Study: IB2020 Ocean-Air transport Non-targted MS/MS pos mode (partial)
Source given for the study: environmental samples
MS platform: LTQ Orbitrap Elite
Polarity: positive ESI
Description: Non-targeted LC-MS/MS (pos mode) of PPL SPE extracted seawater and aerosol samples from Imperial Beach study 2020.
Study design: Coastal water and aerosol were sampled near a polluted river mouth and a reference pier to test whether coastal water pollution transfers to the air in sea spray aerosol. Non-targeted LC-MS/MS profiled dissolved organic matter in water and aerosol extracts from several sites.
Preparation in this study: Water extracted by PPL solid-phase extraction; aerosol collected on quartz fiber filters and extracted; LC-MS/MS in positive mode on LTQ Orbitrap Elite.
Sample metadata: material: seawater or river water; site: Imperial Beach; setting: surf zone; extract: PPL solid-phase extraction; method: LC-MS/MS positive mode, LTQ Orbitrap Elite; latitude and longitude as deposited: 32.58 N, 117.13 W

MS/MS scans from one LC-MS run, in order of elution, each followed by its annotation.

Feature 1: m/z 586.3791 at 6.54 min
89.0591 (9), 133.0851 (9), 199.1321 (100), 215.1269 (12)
C27H56NO12+; most likely C27H52O12 as [M+NH4]+. No structure assigned.
Fragment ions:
m/z 215.1269 C11H19O4+
m/z 199.1321 C11H19O3+
m/z 133.0851 C6H13O3+
m/z 89.0591 C4H9O2+

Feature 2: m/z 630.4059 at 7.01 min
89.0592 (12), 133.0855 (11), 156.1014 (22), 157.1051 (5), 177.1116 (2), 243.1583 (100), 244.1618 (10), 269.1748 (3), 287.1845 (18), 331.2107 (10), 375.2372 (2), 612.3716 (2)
Composition C29H60NO13+; not identified further.
Fragment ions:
m/z 331.2107 C17H31O6+
m/z 287.1845 C15H27O5+
m/z 243.1583 C13H23O4+
m/z 156.1014 C8H14NO2+
m/z 133.0855 C6H13O3+
m/z 89.0592 C4H9O2+
